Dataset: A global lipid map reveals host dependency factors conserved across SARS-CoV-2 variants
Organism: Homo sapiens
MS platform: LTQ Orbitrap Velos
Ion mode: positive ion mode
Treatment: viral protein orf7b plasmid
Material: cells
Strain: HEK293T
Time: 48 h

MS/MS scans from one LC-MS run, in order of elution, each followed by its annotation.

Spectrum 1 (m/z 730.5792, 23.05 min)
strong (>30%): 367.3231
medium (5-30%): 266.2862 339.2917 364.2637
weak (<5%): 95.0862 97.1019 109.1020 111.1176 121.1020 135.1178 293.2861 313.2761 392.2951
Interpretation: Ion formula C41H81NO7P+; adduct and structure open. Class: Glycerophospholipids.
Assigned peaks: 266.2862 = C18H36N+; 339.2917 = C21H39O3+; 364.2637 = C18H39NO4P+; 367.3231 = C23H43O3+

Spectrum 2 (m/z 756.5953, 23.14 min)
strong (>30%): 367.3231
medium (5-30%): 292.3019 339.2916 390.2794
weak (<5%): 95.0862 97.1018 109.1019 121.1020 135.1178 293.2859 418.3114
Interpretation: Ion formula C43H83NO7P+; adduct and structure open. Class: Glycerophospholipids.
Assigned peaks: 292.3019 = C20H38N+; 339.2916 = C21H39O3+; 367.3231 = C23H43O3+; 390.2794 = C20H41NO4P+

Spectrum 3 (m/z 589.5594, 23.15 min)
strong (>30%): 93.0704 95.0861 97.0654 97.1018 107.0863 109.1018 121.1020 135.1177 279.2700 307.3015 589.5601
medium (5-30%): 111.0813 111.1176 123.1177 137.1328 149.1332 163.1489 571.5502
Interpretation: Ion formula C39H73O3+; adduct and structure open.
Assigned peaks: 93.0704 = C7H9+; 95.0861 = C7H11+; 97.0654 = C6H9O+; 97.1018 = C7H13+; 107.0863 = C8H11+; 109.1018 = C8H13+; 111.0813 = C7H11O+; 111.1176 = C8H15+; 121.1020 = C9H13+; 123.1177 = C9H15+; 135.1177 = C10H15+; 137.1328 = C10H17+; 149.1332 = C11H17+; 163.1489 = C12H19+; 279.2700 = C19H35O+; 307.3015 = C21H39O+; 589.5601 = C39H73O3+ precursor

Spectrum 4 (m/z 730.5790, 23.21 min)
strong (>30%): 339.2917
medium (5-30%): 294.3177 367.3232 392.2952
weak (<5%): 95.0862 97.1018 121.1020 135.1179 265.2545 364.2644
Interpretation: Ion formula C41H81NO7P+; adduct and structure open. Class: Glycerophospholipids.
Assigned peaks: 294.3177 = C20H40N+; 339.2917 = C21H39O3+; 367.3232 = C23H43O3+; 392.2952 = C20H43NO4P+

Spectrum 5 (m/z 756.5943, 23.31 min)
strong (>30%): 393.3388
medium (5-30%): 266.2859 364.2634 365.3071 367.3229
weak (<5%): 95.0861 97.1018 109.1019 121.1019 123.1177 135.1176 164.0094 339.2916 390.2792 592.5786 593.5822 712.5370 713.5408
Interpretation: Ion formula C43H83NO7P+; adduct and structure open.
Assigned peaks: 95.0861 = C7H11+; 266.2859 = C18H36N+; 339.2916 = C21H39O3+; 364.2634 = C18H39NO4P+; 365.3071 = C23H41O3+; 367.3229 = C23H43O3+; 390.2792 = C20H41NO4P+; 393.3388 = C25H45O3+

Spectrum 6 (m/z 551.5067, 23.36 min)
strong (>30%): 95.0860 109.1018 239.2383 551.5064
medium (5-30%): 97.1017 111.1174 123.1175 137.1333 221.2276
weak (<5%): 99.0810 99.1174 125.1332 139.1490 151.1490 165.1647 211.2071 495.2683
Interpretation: Ion formula C35H67O4+; adduct and structure open. Class: Glycerolipids.
Assigned peaks: 95.0860 = C7H11+; 97.1017 = C7H13+; 109.1018 = C8H13+; 111.1174 = C8H15+; 123.1175 = C9H15+; 125.1332 = C9H17+; 137.1333 = C10H17+; 151.1490 = C11H19+; 165.1647 = C12H21+; 221.2276 = C16H29+; 239.2383 = C16H31O+; 551.5064 = C35H67O4+ precursor

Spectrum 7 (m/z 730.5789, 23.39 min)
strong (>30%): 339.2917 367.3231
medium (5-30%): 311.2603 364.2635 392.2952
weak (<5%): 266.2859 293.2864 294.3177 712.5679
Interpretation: Ion formula C41H81NO7P+; adduct and structure open.
Assigned peaks: 266.2859 = C18H36N+; 311.2603 = C19H35O3+; 339.2917 = C21H39O3+; 364.2635 = C18H39NO4P+; 367.3231 = C23H43O3+; 392.2952 = C20H43NO4P+

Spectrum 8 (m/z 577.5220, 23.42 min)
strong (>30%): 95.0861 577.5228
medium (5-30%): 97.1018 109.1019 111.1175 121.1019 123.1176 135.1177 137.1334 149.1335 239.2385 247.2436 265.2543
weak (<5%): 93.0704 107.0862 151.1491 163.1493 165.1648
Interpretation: Ion formula C37H69O4+; adduct and structure open. Class: Glycerolipids.
Assigned peaks: 93.0704 = C7H9+; 95.0861 = C7H11+; 97.1018 = C7H13+; 107.0862 = C8H11+; 109.1019 = C8H13+; 111.1175 = C8H15+; 121.1019 = C9H13+; 123.1176 = C9H15+; 135.1177 = C10H15+; 137.1334 = C10H17+; 149.1335 = C11H17+; 151.1491 = C11H19+; 163.1493 = C12H19+; 165.1648 = C12H21+; 239.2385 = C16H31O+; 247.2436 = C18H31+; 265.2543 = C18H33O+; 577.5228 = C37H69O4+ precursor

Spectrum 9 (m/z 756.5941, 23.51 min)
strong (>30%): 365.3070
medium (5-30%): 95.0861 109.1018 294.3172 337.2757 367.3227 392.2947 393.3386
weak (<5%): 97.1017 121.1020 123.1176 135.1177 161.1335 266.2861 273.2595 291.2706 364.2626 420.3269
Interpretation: Ion formula C43H83NO7P+; adduct and structure open. Class: Glycerophospholipids.
Assigned peaks: 95.0861 = C7H11+; 97.1017 = C7H13+; 109.1018 = C8H13+; 123.1176 = C9H15+; 294.3172 = C20H40N+; 337.2757 = C21H37O3+; 365.3070 = C23H41O3+; 367.3227 = C23H43O3+; 392.2947 = C20H43NO4P+; 393.3386 = C25H45O3+

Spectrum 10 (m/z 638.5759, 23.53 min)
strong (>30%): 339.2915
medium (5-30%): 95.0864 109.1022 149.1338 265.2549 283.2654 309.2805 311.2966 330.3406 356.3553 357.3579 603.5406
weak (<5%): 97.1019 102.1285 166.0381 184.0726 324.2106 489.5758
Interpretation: Lipid: DG 18:1_18:1 (C39H72O5, [M+NH4]+).
Assigned peaks: 95.0864 = C7H11+; 97.1019 = C7H13+; 102.1285 = C6H16N+; 109.1022 = C8H13+; 149.1338 = C11H17+; 265.2549 = C18H33O+; 283.2654 = C18H35O2+; 309.2805 = C20H37O2+; 311.2966 = C20H39O2+; 339.2915 = C21H39O3+; 356.3553 = C22H46NO2+

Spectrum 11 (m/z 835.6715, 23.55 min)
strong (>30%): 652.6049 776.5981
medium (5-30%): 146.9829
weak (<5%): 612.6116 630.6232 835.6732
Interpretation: Lipid SM 42:2;O2 (C47H93N2O6P, [M+Na]+); chains and positions are not fixed.
Assigned peaks: 146.9829 = C2H5NaO4P+; 776.5981 = C44H84NNaO6P+ (loss of C3H9N); 835.6732 = C47H93N2NaO6P+ precursor

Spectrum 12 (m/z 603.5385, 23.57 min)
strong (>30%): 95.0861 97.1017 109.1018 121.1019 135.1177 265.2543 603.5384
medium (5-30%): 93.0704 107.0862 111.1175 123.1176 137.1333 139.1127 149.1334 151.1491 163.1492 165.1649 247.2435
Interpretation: Ion formula C39H71O4+; adduct and structure open. Class: Glycerolipids.
Assigned peaks: 93.0704 = C7H9+; 95.0861 = C7H11+; 97.1017 = C7H13+; 107.0862 = C8H11+; 109.1018 = C8H13+; 111.1175 = C8H15+; 121.1019 = C9H13+; 123.1176 = C9H15+; 135.1177 = C10H15+; 137.1333 = C10H17+; 139.1127 = C9H15O+; 149.1334 = C11H17+; 151.1491 = C11H19+; 163.1492 = C12H19+; 165.1649 = C12H21+; 247.2435 = C18H31+; 265.2543 = C18H33O+; 603.5384 = C39H71O4+ precursor

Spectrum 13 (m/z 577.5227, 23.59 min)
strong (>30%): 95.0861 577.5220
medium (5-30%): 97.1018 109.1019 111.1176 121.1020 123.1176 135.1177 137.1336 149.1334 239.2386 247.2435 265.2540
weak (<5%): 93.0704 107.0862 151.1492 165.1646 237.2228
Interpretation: Ion formula C37H69O4+; adduct and structure open. Class: Glycerolipids.
Assigned peaks: 93.0704 = C7H9+; 95.0861 = C7H11+; 97.1018 = C7H13+; 107.0862 = C8H11+; 109.1019 = C8H13+; 111.1176 = C8H15+; 121.1020 = C9H13+; 123.1176 = C9H15+; 135.1177 = C10H15+; 137.1336 = C10H17+; 149.1334 = C11H17+; 151.1492 = C11H19+; 165.1646 = C12H21+; 237.2228 = C16H29O+; 239.2386 = C16H31O+; 247.2435 = C18H31+; 265.2540 = C18H33O+; 577.5220 = C37H69O4+ precursor

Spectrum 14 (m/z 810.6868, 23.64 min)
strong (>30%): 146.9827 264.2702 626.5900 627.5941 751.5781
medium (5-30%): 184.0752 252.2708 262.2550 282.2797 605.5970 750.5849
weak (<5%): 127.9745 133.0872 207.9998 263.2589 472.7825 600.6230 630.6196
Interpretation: [M+H]+ of HexCer 18:1;O2/24:1, C48H91NO8 (rule-based lipid annotation). Double-bond positions are not determined.
Assigned peaks: 252.2708 = C17H34N+; 262.2550 = C18H32N+; 264.2702 = C18H34N+; 627.5941 = C39H79O5+ (loss of C9H13NO3)

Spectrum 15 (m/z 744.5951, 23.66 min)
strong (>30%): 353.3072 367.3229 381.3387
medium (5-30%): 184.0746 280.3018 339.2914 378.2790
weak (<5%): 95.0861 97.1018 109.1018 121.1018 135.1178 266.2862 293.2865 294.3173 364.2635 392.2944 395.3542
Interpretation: Ion C42H83NO7P+, likely [M+H]+ of C42H82NO7P; structure open.
Assigned peaks: 95.0861 = C7H11+; 97.1018 = C7H13+; 184.0746 = C5H15NO4P+; 280.3018 = C19H38N+; 339.2914 = C21H39O3+; 353.3072 = C22H41O3+; 364.2635 = C18H39NO4P+; 367.3229 = C23H43O3+; 378.2790 = C19H41NO4P+; 381.3387 = C24H45O3+; 392.2944 = C20H43NO4P+

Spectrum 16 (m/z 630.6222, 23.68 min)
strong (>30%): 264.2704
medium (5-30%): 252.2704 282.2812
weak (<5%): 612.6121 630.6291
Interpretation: Fragments are those of a ceramide. Mass fits Cer 18:1;O2/24:1, C42H81NO3, as [M+H-H2O]+. Double-bond positions are not determined.
Assigned peaks: 252.2704 = C17H34N+; 264.2704 = C18H34N+; 282.2812 = C18H36NO+; 630.6291 = C42H80NO2+ precursor

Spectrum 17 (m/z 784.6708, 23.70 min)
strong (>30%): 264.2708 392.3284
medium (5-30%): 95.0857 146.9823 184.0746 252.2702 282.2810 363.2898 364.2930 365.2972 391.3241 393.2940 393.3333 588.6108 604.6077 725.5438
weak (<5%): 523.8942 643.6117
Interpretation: Level 3: HexCer 18:1;O2/22:0 | C46H89NO8 | [M+H]+.
Assigned peaks: 95.0857 = C7H11+; 252.2702 = C17H34N+; 264.2708 = C18H34N+; 282.2810 = C18H36NO+; 391.3241 = C25H43O3+; 588.6108 = C40H78NO+ (loss of C6H12O7); 604.6077 = C40H78NO2+ (loss of C6H12O6)

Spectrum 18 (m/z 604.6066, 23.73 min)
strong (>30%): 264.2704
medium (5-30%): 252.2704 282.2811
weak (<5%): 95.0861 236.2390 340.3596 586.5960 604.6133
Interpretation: Cer 18:1;O2/22:0, C40H79NO3, [M+H-H2O]+; ceramide by its class-specific fragments. Double-bond positions are not determined.
Assigned peaks: 252.2704 = C17H34N+; 264.2704 = C18H34N+; 282.2811 = C18H36NO+; 604.6133 = C40H78NO2+ precursor

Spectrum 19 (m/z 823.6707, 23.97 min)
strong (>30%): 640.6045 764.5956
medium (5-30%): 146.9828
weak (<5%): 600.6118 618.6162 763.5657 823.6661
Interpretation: Ion C46H93N2NaO6P+, likely [M+Na]+ of C46H93N2O6P; structure open. Class: Sphingolipids.
Assigned peaks: 146.9828 = C2H5NaO4P+; 764.5956 = C43H84NNaO6P+ (loss of C3H9N); 823.6661 = C46H93N2NaO6P+ precursor

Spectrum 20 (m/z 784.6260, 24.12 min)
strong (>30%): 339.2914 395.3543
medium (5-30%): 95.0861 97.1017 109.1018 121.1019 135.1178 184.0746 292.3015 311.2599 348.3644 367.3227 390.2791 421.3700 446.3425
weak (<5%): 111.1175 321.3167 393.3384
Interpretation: Lipid PE O-40:3 (C45H86NO7P, [M+H]+); chains and positions are not fixed.
Assigned peaks: 95.0861 = C7H11+; 97.1017 = C7H13+; 109.1018 = C8H13+; 121.1019 = C9H13+; 135.1178 = C10H15+; 184.0746 = C5H15NO4P+; 292.3015 = C20H38N+; 311.2599 = C19H35O3+; 339.2914 = C21H39O3+; 348.3644 = C24H46N+; 367.3227 = C23H43O3+; 390.2791 = C20H41NO4P+; 393.3384 = C25H45O3+; 395.3543 = C25H47O3+; 421.3700 = C27H49O3+; 446.3425 = C24H49NO4P+

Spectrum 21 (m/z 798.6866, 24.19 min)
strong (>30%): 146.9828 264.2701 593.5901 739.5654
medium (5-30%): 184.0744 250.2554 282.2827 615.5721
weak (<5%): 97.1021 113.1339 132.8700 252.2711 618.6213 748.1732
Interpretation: [M+H]+ of HexCer 18:1;O2/23:0, C47H91NO8 (rule-based lipid annotation).
Assigned peaks: 264.2701 = C18H34N+; 593.5901 = C39H77O3+

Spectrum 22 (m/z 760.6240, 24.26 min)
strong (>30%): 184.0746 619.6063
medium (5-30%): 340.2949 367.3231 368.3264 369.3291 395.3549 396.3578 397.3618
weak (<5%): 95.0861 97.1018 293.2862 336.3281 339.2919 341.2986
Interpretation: Ion formula C43H87NO7P+; adduct and structure open. Class: Glycerophospholipids.
Assigned peaks: 184.0746 = C5H15NO4P+; 339.2919 = C21H39O3+; 367.3231 = C23H43O3+; 395.3549 = C25H47O3+; 619.6063 = C41H79O3+ (loss of C2H8NO4P)

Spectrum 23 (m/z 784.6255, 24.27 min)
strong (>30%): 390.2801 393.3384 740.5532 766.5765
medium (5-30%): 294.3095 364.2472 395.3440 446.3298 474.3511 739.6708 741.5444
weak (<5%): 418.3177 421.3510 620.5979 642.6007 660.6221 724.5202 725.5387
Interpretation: Ion formula C45H87NO7P+; adduct and structure open. Class: Glycerophospholipids.
Assigned peaks: 390.2801 = C20H41NO4P+; 393.3384 = C25H45O3+

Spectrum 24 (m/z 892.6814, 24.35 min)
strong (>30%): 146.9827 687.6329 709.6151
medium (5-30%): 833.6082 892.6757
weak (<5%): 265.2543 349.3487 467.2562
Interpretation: Ion C50H96NNaO8P+, likely [M+Na]+ of C50H96NO8P; structure open. Class: Glycerophospholipids.
Assigned peaks: 146.9827 = C2H5NaO4P+; 467.2562 = C23H41NaO6P+; 687.6329 = C45H83O4+; 833.6082 = C47H87NaO8P+ (loss of C3H9N); 892.6757 = C50H96NNaO8P+ precursor

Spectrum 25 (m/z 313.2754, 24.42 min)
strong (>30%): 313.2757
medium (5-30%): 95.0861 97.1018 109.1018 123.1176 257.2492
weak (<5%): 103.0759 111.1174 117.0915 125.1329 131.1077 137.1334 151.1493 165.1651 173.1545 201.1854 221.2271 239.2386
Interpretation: Ion formula C19H37O3+; adduct and structure open. May be an in-source fragment.
Assigned peaks: 95.0861 = C7H11+; 97.1018 = C7H13+; 103.0759 = C5H11O2+; 109.1018 = C8H13+; 111.1174 = C8H15+; 117.0915 = C6H13O2+ (loss of C13H24O); 123.1176 = C9H15+ (loss of C10H22O3); 125.1329 = C9H17+ (loss of C10H20O3); 131.1077 = C7H15O2+ (loss of C12H22O); 137.1334 = C10H17+ (loss of C9H20O3); 151.1493 = C11H19+ (loss of C8H18O3); 165.1651 = C12H21+ (loss of C7H16O3); 173.1545 = C10H21O2+ (loss of C9H16O); 221.2271 = C16H29+ (loss of C3H8O3); 239.2386 = C16H31O+ (loss of C3H6O2); 257.2492 = C16H33O2+ (loss of C3H4O); 313.2757 = C19H37O3+ precursor

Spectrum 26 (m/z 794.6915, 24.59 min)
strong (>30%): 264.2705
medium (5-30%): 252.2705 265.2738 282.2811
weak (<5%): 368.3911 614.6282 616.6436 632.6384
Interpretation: Ion C48H92NO7+, likely [M+H-H2O]+ of C48H93NO8; structure open. Class: Sphingolipids.
Assigned peaks: 252.2705 = C17H34N+; 264.2705 = C18H34N+; 282.2811 = C18H36NO+; 616.6436 = C42H82NO+ (loss of C6H10O6)

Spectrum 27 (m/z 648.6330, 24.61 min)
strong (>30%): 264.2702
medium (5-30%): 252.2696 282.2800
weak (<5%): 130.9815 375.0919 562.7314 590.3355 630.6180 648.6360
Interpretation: ceramide; Cer 18:1;O2/24:1; C42H81NO3; [M+H]+.
Assigned peaks: 252.2696 = C17H34N+; 264.2702 = C18H34N+; 282.2800 = C18H36NO+; 648.6360 = C42H82NO3+ precursor

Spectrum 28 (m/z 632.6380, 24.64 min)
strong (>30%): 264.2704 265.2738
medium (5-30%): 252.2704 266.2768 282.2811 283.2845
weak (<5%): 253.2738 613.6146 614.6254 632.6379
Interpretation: Cer 18:1;O2/24:0, C42H83NO3, [M+H-H2O]+; ceramide by its class-specific fragments.
Assigned peaks: 252.2704 = C17H34N+; 264.2704 = C18H34N+; 282.2811 = C18H36NO+; 632.6379 = C42H82NO2+ precursor

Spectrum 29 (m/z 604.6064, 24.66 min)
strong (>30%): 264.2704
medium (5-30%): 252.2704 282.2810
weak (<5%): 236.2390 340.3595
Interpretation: Cer 18:1;O2/22:0, C40H79NO3, [M+H-H2O]+; ceramide by its class-specific fragments. Double-bond positions are not determined.
Assigned peaks: 252.2704 = C17H34N+; 264.2704 = C18H34N+; 282.2810 = C18H36NO+
